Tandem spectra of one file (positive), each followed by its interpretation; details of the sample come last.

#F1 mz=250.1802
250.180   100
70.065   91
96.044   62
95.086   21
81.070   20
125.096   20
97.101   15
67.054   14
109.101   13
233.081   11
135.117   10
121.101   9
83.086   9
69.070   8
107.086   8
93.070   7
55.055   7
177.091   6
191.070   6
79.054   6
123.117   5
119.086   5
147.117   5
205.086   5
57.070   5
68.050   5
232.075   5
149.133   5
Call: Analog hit: *N1C=CCC1 with * = one 11:1;O3 acyl chain | [M+H-H2O]+ | delta -15.9949 | -O. That gives C15H24NO2+. The link is tentative. Eluted at 7 s.
Fragment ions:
250.180: precursor
135.117: C10H15+
125.096: C8H13O+
107.086: C8H11+
97.101: C7H13+
96.044: C5H6NO+
95.086: C7H11+
93.070: C7H9+
83.086: C6H11+
81.070: C6H9+
79.054: C6H7+
70.065: C4H8N+
69.070: C5H9+
68.050: C4H6N+
67.054: C5H7+
55.055: C4H7+

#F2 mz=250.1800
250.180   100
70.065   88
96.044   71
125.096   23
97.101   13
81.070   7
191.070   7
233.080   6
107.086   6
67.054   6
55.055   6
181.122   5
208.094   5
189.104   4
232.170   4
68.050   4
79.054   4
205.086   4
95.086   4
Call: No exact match. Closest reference: *N1C=CCC1 with * = one 11:1;O3 acyl chain ([M+H-H2O]+ 266.1751), shifted by -15.9949 (-O). Ion formula C15H24NO2+. The scaffold is a hypothesis. Eluted at 30 s.
Fragment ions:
250.180: precursor
232.170: C15H22NO+
181.122: C11H17O2+
125.096: C8H13O+
107.086: C8H11+
97.101: C7H13+
96.044: C5H6NO+
95.086: C7H11+
81.070: C6H9+
79.054: C6H7+
70.065: C4H8N+
68.050: C4H6N+
67.054: C5H7+
55.055: C4H7+

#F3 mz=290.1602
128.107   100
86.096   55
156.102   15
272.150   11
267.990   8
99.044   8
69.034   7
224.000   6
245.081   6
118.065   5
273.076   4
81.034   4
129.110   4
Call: Ion C13H24NO6+, likely [M+H]+ of C13H23NO6; structure open. Confidence 0.90. Eluted at 100 s.
Fragment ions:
272.150: C13H22NO5+
156.102: C8H14NO2+
128.107: C7H14NO+
118.065: C8H8N+
99.044: C5H7O2+
86.096: C5H12N+
81.034: C5H5O+
69.034: C4H5O+

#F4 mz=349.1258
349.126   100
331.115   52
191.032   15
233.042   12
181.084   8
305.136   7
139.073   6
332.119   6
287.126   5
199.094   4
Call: Ion C16H22NaO7+, likely [M+Na]+ of C16H22O7; structure open. Confidence 0.99. Eluted at 169 s.
Fragment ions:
349.126: precursor
331.115: C16H20NaO6+
305.136: C15H22NaO5+
287.126: C15H20NaO4+
233.042: C10H10NaO5+
199.094: C8H16NaO4+
191.032: C8H8NaO4+
181.084: C8H14NaO3+
139.073: C6H12NaO2+

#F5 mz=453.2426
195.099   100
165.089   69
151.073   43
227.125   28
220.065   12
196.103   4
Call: Not annotated. Eluted at 170 s.

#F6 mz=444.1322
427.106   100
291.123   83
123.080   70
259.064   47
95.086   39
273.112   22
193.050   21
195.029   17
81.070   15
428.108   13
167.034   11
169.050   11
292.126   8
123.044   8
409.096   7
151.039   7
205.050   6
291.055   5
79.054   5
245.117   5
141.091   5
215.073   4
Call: Ion C19H26NO9S+, likely [M+NH4]+ of C19H22O9S; structure open. Likely class: Macrolides and analogues. Confidence 0.99. Eluted at 181 s.
Fragment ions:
427.106: C19H23O9S+
409.096: C19H21O8S+
291.123: C16H19O5+
273.112: C16H17O4+
259.064: C11H15O5S+
245.117: C15H17O3+
205.050: C11H9O4+
195.029: C9H7O5+
193.050: C10H9O4+
169.050: C8H9O4+
167.034: C8H7O4+
151.039: C8H7O3+
141.091: C8H13O2+
123.080: C8H11O+
123.044: C7H7O2+
95.086: C7H11+
81.070: C6H9+
79.054: C6H7+

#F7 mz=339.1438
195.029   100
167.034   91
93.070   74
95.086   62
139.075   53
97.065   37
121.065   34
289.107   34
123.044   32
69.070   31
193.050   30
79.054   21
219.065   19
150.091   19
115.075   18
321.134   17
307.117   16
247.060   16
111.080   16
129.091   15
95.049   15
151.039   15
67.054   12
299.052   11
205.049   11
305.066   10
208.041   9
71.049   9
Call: Ion C17H23O7+, likely [M+H]+ of C17H22O7; structure open. Confidence 0.99. Eluted at 189 s.
Fragment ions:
321.134: C17H21O6+
307.117: C16H19O6+
289.107: C16H17O5+
219.065: C12H11O4+
205.049: C11H9O4+
195.029: C9H7O5+
193.050: C10H9O4+
167.034: C8H7O4+
151.039: C8H7O3+
139.075: C8H11O2+
129.091: C7H13O2+
123.044: C7H7O2+
121.065: C8H9O+
115.075: C6H11O2+
111.080: C7H11O+
97.065: C6H9O+
95.086: C7H11+
95.049: C6H7O+
93.070: C7H9+
79.054: C6H7+
71.049: C4H7O+
69.070: C5H9+
67.054: C5H7+

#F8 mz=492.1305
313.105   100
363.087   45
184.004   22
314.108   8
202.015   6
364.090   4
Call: Ion C21H27NNaO9S+, likely [M+Na]+ of C21H27NO9S; structure open. Another ion of the same compound would help confirm this. Confidence 0.92. Eluted at 194 s.
Fragment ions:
363.087: C16H20NaO6S+
313.105: C16H18NaO5+
184.004: C5H7NNaO3S+

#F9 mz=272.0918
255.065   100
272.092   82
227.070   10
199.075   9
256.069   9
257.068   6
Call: Ion formula C15H14NO4+; adduct and structure open. Confidence 1.00. Eluted at 194 s.
Fragment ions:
272.092: precursor
255.065: C15H11O4+
227.070: C14H11O3+
199.075: C13H11O2+

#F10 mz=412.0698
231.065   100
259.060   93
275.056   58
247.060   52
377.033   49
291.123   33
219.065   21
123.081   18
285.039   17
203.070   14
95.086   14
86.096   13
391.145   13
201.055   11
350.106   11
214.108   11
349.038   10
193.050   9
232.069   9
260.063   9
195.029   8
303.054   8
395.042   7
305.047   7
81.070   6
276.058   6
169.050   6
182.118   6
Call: Ion C17H18NO9S+, likely [M+NH4]+ of C17H14O9S; structure open. Confidence 0.90. Eluted at 198 s.
Fragment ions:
377.033: C17H13O8S+
349.038: C16H13O7S+
305.047: C15H13O5S+
303.054: C12H15O7S+
285.039: C15H9O6+
275.056: C14H11O6+
259.060: C14H11O5+
247.060: C13H11O5+
231.065: C13H11O4+
219.065: C12H11O4+
203.070: C12H11O3+
201.055: C12H9O3+
195.029: C9H7O5+
193.050: C10H9O4+
169.050: C8H9O4+
123.081: C8H11O+
95.086: C7H11+
81.070: C6H9+

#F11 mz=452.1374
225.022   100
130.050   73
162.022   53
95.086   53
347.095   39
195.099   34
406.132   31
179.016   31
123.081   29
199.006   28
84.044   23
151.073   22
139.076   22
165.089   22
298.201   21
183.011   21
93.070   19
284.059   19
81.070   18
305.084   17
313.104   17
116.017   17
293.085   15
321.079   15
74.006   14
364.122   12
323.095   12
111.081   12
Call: Ion formula C21H26NO8S+; adduct and structure open. Another ion of the same compound would help confirm this. Confidence 0.93. Eluted at 200 s.
Fragment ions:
406.132: C20H24NO6S+
364.122: C18H22NO5S+
347.095: C18H19O5S+
323.095: C16H19O5S+
321.079: C16H17O5S+
305.084: C16H17O4S+
293.085: C15H17O4S+
284.059: C12H14NO5S+
225.022: C10H9O4S+
199.006: C8H7O4S+
183.011: C8H7O3S+
179.016: C9H7O2S+
162.022: C5H8NO3S+
139.076: C8H11O2+
130.050: C5H8NO3+
123.081: C8H11O+
116.017: C4H6NOS+
111.081: C7H11O+
95.086: C7H11+
93.070: C7H9+
84.044: C4H6NO+
81.070: C6H9+
74.006: C2H4NS+

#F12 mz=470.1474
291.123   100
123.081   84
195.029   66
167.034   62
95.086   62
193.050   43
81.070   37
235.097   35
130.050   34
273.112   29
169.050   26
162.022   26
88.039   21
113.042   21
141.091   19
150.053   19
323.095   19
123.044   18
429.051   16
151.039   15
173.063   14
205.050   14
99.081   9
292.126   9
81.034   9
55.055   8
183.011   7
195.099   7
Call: Ion C21H28NO9S+, likely [M+H]+ of C21H27NO9S; structure open. Likely class: Carboxylic acids and derivatives. Confidence 0.99. Eluted at 204 s.
Fragment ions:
323.095: C16H19O5S+
291.123: C16H19O5+
273.112: C16H17O4+
235.097: C13H15O4+
205.050: C11H9O4+
195.029: C9H7O5+
193.050: C10H9O4+
183.011: C8H7O3S+
173.063: C8H13O2S+
169.050: C8H9O4+
167.034: C8H7O4+
162.022: C5H8NO3S+
151.039: C8H7O3+
141.091: C8H13O2+
130.050: C5H8NO3+
123.081: C8H11O+
123.044: C7H7O2+
113.042: C6H9S+
99.081: C6H11O+
95.086: C7H11+
88.039: C3H6NO2+
81.070: C6H9+
81.034: C5H5O+
55.055: C4H7+
Candidates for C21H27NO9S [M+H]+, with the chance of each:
CC(=O)NC(CS(=O)C1CCCC(C)OC(=O)Cc2cc(O)cc(O)c2C(=O)C1)C(=O)O (in silico) (0.21)
something else (0.79)

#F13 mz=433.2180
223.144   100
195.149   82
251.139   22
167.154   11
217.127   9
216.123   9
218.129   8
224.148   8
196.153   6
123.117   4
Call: Unknown. Eluted at 206 s.

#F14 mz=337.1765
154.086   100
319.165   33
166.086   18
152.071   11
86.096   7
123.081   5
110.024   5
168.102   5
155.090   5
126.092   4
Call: Best formula C17H24N2O5 as [M+H]+; not identified further. Eluted at 206 s.
Fragment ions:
319.165: C17H23N2O4+
168.102: C9H14NO2+
166.086: C9H12NO2+
154.086: C8H12NO2+
152.071: C8H10NO2+
126.092: C7H12NO+
123.081: C8H11O+
110.024: C5H4NO2+
86.096: C5H12N+

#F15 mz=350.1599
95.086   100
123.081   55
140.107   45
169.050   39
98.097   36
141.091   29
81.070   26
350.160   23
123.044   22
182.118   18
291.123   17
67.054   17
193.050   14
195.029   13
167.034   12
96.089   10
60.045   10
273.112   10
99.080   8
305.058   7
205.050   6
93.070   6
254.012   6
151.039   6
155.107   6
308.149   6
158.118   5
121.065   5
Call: Ion C18H24NO6+, likely [M+H]+ of C18H23NO6; structure open. Confidence 0.93. Eluted at 211 s.
Fragment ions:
350.160: precursor
308.149: C16H22NO5+
291.123: C16H19O5+
273.112: C16H17O4+
205.050: C11H9O4+
195.029: C9H7O5+
193.050: C10H9O4+
182.118: C10H16NO2+
169.050: C8H9O4+
167.034: C8H7O4+
158.118: C8H16NO2+
155.107: C9H15O2+
151.039: C8H7O3+
141.091: C8H13O2+
140.107: C8H14NO+
123.081: C8H11O+
123.044: C7H7O2+
121.065: C8H9O+
99.080: C6H11O+
98.097: C6H12N+
95.086: C7H11+
93.070: C7H9+
81.070: C6H9+
67.054: C5H7+
60.045: C2H6NO+

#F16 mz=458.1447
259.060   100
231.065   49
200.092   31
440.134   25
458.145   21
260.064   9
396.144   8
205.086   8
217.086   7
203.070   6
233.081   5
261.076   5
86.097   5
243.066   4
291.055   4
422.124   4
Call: Ion formula C23H24NO9+; adduct and structure open. Confidence 0.92. Eluted at 217 s.
Fragment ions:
458.145: precursor
440.134: C23H22NO8+
422.124: C23H20NO7+
396.144: C22H22NO6+
261.076: C14H13O5+
259.060: C14H11O5+
243.066: C14H11O4+
233.081: C13H13O4+
231.065: C13H11O4+
217.086: C13H13O3+
205.086: C12H13O3+
203.070: C12H11O3+
200.092: C9H14NO4+
86.097: C5H12N+

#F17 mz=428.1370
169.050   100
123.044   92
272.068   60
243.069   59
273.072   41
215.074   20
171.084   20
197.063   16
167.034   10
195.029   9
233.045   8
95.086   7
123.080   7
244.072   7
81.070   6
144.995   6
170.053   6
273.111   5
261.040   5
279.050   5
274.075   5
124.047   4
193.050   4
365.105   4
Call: Ion C19H26NO8S+, likely [M+NH4]+ of C19H22O8S; structure open. Confidence 1.00. Eluted at 223 s.
Fragment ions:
365.105: C18H21O6S+
279.050: C13H11O7+
261.040: C13H9O6+
243.069: C11H15O4S+
233.045: C12H9O5+
215.074: C10H15O3S+
197.063: C10H13O2S+
195.029: C9H7O5+
193.050: C10H9O4+
171.084: C9H15OS+
169.050: C8H9O4+
167.034: C8H7O4+
144.995: C5H5O3S+
123.080: C8H11O+
123.044: C7H7O2+
95.086: C7H11+
81.070: C6H9+
Candidates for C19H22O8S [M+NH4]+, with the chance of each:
Cyclothiocurvularin A, CC1CCCC2SCC(O)(C(=O)O)C2C(=O)c2c(O)cc(O)cc2CC(=O)O1 (0.07)
CC1CCCC(SCC(=O)C(=O)O)CC(=O)c2c(O)cc(O)cc2CC(=O)O1 (in silico) (0.03)
something else (0.90)

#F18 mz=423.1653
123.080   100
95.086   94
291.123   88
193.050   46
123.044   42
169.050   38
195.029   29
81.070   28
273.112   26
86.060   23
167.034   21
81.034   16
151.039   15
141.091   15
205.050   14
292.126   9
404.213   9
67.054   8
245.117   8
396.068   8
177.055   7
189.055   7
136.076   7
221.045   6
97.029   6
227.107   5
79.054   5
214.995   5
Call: Ion C21H27O9+, likely [M+H]+ of C21H26O9; structure open. Confidence 0.97. Eluted at 225 s.
Fragment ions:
291.123: C16H19O5+
273.112: C16H17O4+
245.117: C15H17O3+
227.107: C15H15O2+
221.045: C11H9O5+
205.050: C11H9O4+
195.029: C9H7O5+
193.050: C10H9O4+
189.055: C11H9O3+
177.055: C10H9O3+
169.050: C8H9O4+
167.034: C8H7O4+
151.039: C8H7O3+
141.091: C8H13O2+
123.080: C8H11O+
123.044: C7H7O2+
97.029: C5H5O2+
95.086: C7H11+
81.070: C6H9+
81.034: C5H5O+
79.054: C6H7+
67.054: C5H7+

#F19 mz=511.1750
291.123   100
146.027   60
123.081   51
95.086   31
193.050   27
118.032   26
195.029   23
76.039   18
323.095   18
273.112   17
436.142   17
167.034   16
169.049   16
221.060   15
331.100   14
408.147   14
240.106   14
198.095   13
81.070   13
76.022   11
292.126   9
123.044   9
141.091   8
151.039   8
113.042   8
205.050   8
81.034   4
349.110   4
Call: Ion C23H31N2O9S+, likely [M+H]+ of C23H30N2O9S; structure open. Confidence 0.93. Eluted at 231 s.
Fragment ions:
436.142: C21H26NO7S+
408.147: C20H26NO6S+
349.110: C18H21O5S+
331.100: C18H19O4S+
323.095: C16H19O5S+
291.123: C16H19O5+
240.106: C12H18NO2S+
221.060: C15H9O2+
205.050: C11H9O4+
198.095: C10H16NOS+
195.029: C9H7O5+
193.050: C10H9O4+
169.049: C8H9O4+
167.034: C8H7O4+
151.039: C8H7O3+
146.027: C5H8NO2S+
141.091: C8H13O2+
123.081: C8H11O+
123.044: C7H7O2+
118.032: C4H8NOS+
113.042: C6H9S+
95.086: C7H11+
81.070: C6H9+
81.034: C5H5O+
76.039: C2H6NO2+
76.022: C2H6NS+
Candidates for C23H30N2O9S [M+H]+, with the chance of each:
CC(=O)NC(CSC1CCCC(C)OC(=O)Cc2cc(O)cc(O)c2C(=O)C1)C(=O)NCC(=O)O (in silico) (0.22)
something else (0.78)

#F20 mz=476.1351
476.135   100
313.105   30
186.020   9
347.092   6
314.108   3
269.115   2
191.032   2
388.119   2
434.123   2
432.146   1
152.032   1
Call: Ion C21H27NNaO8S+, likely [M+Na]+ of C21H27NO8S; structure open. Likely class: Carboxylic acids and derivatives. Confidence 0.99. Eluted at 232 s.
Fragment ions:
476.135: precursor
434.123: C19H25NNaO7S+
432.146: C20H27NNaO6S+
388.119: C18H23NNaO5S+
347.092: C16H20NaO5S+
313.105: C16H18NaO5+
269.115: C15H18NaO3+
191.032: C8H8NaO4+
186.020: C5H9NNaO3S+
152.032: C5H7NNaO3+
Candidates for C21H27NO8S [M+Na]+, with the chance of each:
CC(=O)NC(CSC1CCCC(C)OC(=O)Cc2cc(O)cc(O)c2C(=O)C1)C(=O)O (in silico) (0.16)
something else (0.84)

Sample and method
Organism or sample type: Alternaria
Instrument: Q Exactive
Study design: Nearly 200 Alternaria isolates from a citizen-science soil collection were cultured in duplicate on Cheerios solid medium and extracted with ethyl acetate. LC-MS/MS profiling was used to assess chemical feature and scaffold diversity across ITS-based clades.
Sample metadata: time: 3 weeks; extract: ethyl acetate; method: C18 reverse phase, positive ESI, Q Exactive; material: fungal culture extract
Project: Chemical and Genetic Fungal Diversity
MassIVE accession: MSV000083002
